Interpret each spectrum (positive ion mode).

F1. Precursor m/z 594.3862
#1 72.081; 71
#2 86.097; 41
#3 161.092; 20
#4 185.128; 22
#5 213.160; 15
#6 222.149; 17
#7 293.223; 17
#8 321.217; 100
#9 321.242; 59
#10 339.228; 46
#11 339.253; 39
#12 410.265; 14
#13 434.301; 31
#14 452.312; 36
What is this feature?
Likely formula C30H51N5O7 ([M+H]+, ion C30H52N5O7+). Likely class: Peptidomimetics. (p = 1.00). Elutes at 2408 s.
Possible structures for C30H51N5O7 [M+H]+ (probability): 0.12 CCCCCC=CCC1CC(=O)NCC(=O)NC(C(C)C)C(=O)NC(CC(C)C)C(=O)NC(C)C(=O)NC(C)C(=O)O1 (in silico) | 0.88 something else

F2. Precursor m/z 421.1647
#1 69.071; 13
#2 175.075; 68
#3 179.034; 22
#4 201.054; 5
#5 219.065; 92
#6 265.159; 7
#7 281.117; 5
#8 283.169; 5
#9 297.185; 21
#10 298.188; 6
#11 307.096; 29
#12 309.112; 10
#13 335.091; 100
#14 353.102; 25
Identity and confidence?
Ion formula C25H25O6+; adduct and structure open. (p = 0.99). Elutes at 2421 s.

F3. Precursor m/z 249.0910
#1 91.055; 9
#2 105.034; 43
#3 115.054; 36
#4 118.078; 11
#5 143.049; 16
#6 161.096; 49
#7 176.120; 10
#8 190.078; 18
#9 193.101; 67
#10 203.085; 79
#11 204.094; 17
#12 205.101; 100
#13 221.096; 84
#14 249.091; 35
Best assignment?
Ion formula C17H13O2+; adduct and structure open. (p = 0.99). Elutes at 2405 s.

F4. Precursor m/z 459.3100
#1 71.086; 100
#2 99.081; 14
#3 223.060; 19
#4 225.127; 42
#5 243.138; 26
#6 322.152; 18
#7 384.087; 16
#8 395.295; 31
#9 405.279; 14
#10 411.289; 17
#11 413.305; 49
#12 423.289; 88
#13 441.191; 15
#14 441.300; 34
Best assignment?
Ion formula probably C28H43O5+. (p = 0.65). Elutes at 2425 s.

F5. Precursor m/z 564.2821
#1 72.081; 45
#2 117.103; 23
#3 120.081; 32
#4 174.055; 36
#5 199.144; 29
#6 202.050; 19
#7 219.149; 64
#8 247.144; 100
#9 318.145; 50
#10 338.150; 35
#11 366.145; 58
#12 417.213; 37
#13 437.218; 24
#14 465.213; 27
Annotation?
Likely formula C30H37N5O6 ([M+H]+, ion C30H38N5O6+). Likely class: Carboxylic acids and derivatives. (p = 0.96). Elutes at 2414 s.

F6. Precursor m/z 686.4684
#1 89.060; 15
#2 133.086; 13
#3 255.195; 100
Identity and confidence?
Likely formula C33H64O13 ([M+NH4]+, ion C33H68NO13+). (p = 0.90). Elutes at 2411 s.
Possible structures for C33H64O13 [M+NH4]+ (probability): 0.13 CC(=O)CCCCCCCCCCC(=O)OCCOCCOCCOCCOCCOCCOCCOCCOCCOCCO (in silico) | 0.87 something else

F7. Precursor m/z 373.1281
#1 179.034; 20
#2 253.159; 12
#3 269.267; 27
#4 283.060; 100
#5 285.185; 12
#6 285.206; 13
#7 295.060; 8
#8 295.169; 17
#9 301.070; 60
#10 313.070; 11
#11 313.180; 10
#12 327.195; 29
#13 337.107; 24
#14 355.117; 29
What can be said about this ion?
Likely formula C20H20O7 ([M+H]+, ion C20H21O7+). (p = 0.81). Elutes at 2410 s.

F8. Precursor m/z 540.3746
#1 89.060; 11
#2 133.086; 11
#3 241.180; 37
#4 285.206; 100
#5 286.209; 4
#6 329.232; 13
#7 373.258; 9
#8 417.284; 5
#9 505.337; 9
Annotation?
Likely formula C26H50O10 ([M+NH4]+, ion C26H54NO10+). (p = 0.96). Elutes at 2405 s.

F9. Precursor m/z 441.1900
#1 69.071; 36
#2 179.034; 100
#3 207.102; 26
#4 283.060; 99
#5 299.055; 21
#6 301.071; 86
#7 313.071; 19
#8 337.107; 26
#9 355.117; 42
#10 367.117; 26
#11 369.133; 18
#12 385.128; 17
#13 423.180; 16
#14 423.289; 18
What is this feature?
Likely formula C25H28O7 ([M+H]+, ion C25H29O7+). (p = 0.93). Elutes at 2419 s.

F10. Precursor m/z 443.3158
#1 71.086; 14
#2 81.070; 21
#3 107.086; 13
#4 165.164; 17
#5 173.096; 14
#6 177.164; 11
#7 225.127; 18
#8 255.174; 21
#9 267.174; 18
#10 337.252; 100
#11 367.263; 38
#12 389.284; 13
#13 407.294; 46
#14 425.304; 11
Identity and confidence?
Ion formula C28H43O4+; adduct and structure open. (p = 0.99). Elutes at 2422 s.

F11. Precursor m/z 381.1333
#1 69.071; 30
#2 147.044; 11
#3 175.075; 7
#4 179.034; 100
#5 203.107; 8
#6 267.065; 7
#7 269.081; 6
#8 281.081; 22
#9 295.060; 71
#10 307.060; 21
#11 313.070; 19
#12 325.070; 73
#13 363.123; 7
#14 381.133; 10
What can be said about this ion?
Ion formula C22H21O6+; adduct and structure open. (p = 1.00). Elutes at 2412 s.

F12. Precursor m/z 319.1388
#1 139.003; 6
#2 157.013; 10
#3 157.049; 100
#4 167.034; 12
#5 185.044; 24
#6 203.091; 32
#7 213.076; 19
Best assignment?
Putatively Acetyltriethyl citrate (C14H22O8, [M+H]+): CCOC(=O)CC(CC(=O)OCC)(OC(C)=O)C(=O)OCC. Compound class: Organic acids and derivatives / Carboxylic acids and derivatives. Elutes at 2407 s.

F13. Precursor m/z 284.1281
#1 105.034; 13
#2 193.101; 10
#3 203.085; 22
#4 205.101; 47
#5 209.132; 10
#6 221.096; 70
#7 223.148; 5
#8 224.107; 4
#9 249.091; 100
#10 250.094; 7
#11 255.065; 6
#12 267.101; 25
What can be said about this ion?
Ion formula C17H18NO3+; adduct and structure open. (p = 1.00). Elutes at 2408 s.

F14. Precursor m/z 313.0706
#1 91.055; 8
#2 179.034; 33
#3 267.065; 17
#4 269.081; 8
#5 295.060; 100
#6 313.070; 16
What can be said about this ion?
Ion formula C17H13O6+; adduct and structure open. (p = 1.00). Elutes at 2425 s.

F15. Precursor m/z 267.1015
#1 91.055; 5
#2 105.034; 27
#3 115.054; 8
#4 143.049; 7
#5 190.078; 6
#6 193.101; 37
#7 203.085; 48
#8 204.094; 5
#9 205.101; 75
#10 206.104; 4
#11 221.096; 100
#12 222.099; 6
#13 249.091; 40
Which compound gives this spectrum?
Ion formula C17H15O3+; adduct and structure open. Likely class: Dihydrofurans. (p = 1.00). Elutes at 2431 s.

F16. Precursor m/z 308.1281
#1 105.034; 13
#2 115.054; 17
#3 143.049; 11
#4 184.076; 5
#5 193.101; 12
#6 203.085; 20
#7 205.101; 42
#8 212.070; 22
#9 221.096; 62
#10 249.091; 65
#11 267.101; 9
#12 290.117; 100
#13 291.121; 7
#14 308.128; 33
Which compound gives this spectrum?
Likely formula C19H17NO3 ([M+H]+, ion C19H18NO3+). (p = 0.84). Elutes at 2424 s.

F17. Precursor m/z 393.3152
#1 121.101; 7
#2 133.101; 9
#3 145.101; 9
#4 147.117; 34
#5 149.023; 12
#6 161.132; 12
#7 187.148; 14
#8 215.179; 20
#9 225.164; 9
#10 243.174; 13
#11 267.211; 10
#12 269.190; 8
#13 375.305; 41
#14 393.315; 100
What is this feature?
Ion formula probably C28H41O+. (p = 0.78). Elutes at 2410 s.

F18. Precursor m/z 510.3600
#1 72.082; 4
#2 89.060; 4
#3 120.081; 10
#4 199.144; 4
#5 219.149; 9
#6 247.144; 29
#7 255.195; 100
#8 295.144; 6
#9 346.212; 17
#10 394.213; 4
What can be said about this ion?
Unassigned. Elutes at 2417 s.

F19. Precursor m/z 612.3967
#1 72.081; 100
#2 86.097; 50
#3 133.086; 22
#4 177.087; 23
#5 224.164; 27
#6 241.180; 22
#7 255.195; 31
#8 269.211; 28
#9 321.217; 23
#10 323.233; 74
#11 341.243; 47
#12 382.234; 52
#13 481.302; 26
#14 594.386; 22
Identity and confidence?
Likely formula C30H53N5O8 ([M+H]+, ion C30H54N5O8+). (p = 0.97). Elutes at 2430 s.

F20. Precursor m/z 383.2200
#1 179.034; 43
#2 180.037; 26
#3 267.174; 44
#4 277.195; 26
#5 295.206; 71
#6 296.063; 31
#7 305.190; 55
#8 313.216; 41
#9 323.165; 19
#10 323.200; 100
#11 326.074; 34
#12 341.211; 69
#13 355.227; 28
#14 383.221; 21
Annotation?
Ion formula C24H31O4+; adduct and structure open. (p = 1.00). Elutes at 2426 s.

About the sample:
Source: Aspergillus nidulans
Mass spectrometer: Q Exactive
Preparation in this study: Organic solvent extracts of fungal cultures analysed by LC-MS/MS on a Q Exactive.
Study design: Aspergillus nidulans wild type is compared with a strain in which the histone deacetylase RpdA is knocked down, to see how HDAC loss changes the secondary metabolome. Three biological replicates of each strain were extracted with organic solvent.
Run details: strain: FGSC A4; extract: organic solvent extract; genotype: wild type
Project: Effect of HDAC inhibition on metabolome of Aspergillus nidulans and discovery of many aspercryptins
